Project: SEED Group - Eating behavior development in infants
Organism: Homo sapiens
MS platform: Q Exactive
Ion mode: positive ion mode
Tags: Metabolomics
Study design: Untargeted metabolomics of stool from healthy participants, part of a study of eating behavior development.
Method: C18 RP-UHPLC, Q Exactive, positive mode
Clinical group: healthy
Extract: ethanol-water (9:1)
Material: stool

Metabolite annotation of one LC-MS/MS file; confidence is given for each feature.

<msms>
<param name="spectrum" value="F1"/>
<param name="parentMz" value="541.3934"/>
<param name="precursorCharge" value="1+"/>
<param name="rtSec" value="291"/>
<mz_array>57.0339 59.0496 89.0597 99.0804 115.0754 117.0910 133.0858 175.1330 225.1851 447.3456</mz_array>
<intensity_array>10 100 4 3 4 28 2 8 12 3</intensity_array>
<ion>"C3H5O+" "C3H7O+" "" "C6H11O+" "C6H11O2+" "C6H13O2+" "" "C9H19O3+" "" ""</ion>
</msms>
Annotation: [M+H]+, C27H56O10, CC(O)COC(C)COC(C)COC(C)COC(C)COC(C)COC(C)COC(C)COC(C)CO, PPG (9) [level 2]. Belongs to Organooxygen compounds.

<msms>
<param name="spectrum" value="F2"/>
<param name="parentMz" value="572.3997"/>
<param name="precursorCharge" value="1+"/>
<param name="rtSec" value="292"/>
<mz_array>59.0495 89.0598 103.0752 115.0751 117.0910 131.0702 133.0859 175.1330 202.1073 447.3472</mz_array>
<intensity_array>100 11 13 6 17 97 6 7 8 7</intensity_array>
<ion>"C3H7O+" "C4H9O2+" "C5H11O2+" "C6H11O2+" "C6H13O2+" "C6H11O3+" "" "C9H19O3+" "C9H16NO4+" ""</ion>
</msms>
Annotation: C27H58NO11+; most likely C27H54O11 as [M+NH4]+. No structure assigned.
Ranked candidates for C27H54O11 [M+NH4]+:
- CC(O)COC(C)COC(C)COC(C)COC(C)COC(C)COC(C)COC(C)COC(C)C(=O)O (in silico) (0.10)
- CC(O)COC(C)COC(C)COC(C)C(=O)OC(C)COC(C)COC(C)COC(C)COC(C)CO (0.08)
- CC(O)COC(C)COC(C)COC(C)COC(C)COC(C)COC(C)COC(C)COCCC(=O)O (0.07)
- none of these (0.75)

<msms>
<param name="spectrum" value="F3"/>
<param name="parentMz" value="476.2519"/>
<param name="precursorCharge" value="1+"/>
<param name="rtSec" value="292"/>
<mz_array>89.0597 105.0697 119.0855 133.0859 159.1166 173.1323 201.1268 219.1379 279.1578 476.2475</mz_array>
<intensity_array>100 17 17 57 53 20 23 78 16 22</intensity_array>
<ion>"C4H9O2+" "C8H9+" "C9H11+" "" "C12H15+" "C13H17+" "C14H17O+" "C14H19O2+" "C16H23O4+" "C22H38NO10+ precursor"</ion>
</msms>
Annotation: C22H38NO10+; most likely C22H34O10 as [M+NH4]+. No structure assigned.

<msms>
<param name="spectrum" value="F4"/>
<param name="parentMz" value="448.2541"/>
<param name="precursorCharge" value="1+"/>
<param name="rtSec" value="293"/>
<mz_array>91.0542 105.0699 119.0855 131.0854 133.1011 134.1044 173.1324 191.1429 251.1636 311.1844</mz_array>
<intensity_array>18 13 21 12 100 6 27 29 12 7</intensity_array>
<ion>"C7H7+" "C8H9+" "C9H11+" "C10H11+" "" "" "C13H17+" "C13H19O+" "C15H23O3+" "C17H27O5+"</ion>
</msms>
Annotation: C21H38NO9+; most likely C21H34O9 as [M+NH4]+. No structure assigned.

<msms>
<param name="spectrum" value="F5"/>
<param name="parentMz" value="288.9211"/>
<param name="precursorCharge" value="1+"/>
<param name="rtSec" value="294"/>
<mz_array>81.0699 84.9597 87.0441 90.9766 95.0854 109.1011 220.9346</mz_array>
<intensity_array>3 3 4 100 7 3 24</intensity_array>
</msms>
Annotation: No annotation.

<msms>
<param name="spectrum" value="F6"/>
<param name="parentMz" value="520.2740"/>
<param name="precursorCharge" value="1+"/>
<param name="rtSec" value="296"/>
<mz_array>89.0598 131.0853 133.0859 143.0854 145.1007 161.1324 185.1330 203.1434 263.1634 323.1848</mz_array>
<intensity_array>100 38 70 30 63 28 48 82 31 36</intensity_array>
<ion>"C4H9O2+" "C10H11+" "" "C11H11+" "C11H13+" "C12H17+" "C14H17+" "C14H19O+" "C16H23O3+" "C18H27O5+"</ion>
</msms>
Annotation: Ion formula C24H42NO11+; adduct and structure open.

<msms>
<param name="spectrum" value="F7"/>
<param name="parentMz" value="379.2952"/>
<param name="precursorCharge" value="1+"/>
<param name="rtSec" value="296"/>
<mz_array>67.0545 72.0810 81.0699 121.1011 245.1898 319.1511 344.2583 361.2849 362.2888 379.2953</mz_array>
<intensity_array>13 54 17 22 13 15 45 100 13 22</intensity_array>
<ion>"C5H7+" "C4H10N+" "C6H9+" "C9H13+" "C17H25O+" "" "C22H34NO2+" "C22H37N2O2+" "" "C22H39N2O3+ precursor"</ion>
</msms>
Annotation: C22H39N2O3+; most likely C22H38N2O3 as [M+H]+. No structure assigned.

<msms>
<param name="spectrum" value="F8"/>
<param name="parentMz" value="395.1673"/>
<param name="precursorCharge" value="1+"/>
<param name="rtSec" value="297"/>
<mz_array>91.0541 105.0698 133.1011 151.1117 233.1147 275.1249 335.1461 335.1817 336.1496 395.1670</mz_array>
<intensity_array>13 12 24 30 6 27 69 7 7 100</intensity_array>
<ion>"C7H7+" "C8H9+" "" "C10H15O+" "C12H18NaO3+" "C14H20NaO4+" "C16H24NaO6+" "" "" "C18H28NaO8+ precursor"</ion>
</msms>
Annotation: C18H28NaO8+; most likely C18H28O8 as [M+Na]+. No structure assigned. Likely class: Carboxylic acids and derivatives.

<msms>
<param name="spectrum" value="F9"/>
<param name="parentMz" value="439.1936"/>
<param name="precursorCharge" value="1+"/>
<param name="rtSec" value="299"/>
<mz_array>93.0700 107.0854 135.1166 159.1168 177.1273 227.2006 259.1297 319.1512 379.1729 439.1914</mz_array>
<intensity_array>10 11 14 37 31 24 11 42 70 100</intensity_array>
<ion>"C7H9+" "C8H11+" "C10H15+" "C12H15+" "C12H17O+" "C14H27O2+" "C14H20NaO3+" "C16H24NaO5+" "C18H28NaO7+" "C20H32NaO9+ precursor"</ion>
</msms>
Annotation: C20H32NaO9+; most likely C20H32O9 as [M+Na]+. No structure assigned. Likely class: Carboxylic acids and derivatives.

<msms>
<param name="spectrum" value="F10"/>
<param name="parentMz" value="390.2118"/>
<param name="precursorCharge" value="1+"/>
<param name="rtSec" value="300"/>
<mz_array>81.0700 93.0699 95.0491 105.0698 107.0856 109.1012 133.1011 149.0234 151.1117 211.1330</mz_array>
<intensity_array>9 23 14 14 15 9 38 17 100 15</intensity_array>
<ion>"C6H9+" "C7H9+" "C6H7O+" "C8H9+" "C8H11+" "C8H13+" "" "C8H5O3+" "C10H15O+" "C12H19O3+"</ion>
</msms>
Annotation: C18H32NO8+; most likely C18H28O8 as [M+NH4]+. No structure assigned. Likely class: Carboxylic acids and derivatives.

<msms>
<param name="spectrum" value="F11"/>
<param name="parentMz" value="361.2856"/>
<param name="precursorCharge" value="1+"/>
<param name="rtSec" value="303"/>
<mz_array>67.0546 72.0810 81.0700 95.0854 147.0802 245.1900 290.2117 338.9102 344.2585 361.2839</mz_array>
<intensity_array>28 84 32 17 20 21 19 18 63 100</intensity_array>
<ion>"C5H7+" "C4H10N+" "C6H9+" "C7H11+" "C10H11O+" "C17H25O+" "C18H28NO2+" "" "C22H34NO2+" "C22H37N2O2+ precursor"</ion>
</msms>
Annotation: Ion formula C22H37N2O2+; adduct and structure open.

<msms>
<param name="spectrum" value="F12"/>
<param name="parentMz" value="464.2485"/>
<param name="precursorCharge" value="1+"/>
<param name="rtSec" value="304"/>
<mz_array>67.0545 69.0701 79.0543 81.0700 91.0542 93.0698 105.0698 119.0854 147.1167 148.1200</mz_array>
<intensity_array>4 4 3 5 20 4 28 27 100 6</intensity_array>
<ion>"C5H7+" "" "" "C6H9+" "C7H7+" "" "C8H9+" "C9H11+" "C11H15+" ""</ion>
</msms>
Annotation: C21H38NO10+; most likely C21H34O10 as [M+NH4]+. No structure assigned. Likely class: Carboxylic acids and derivatives.
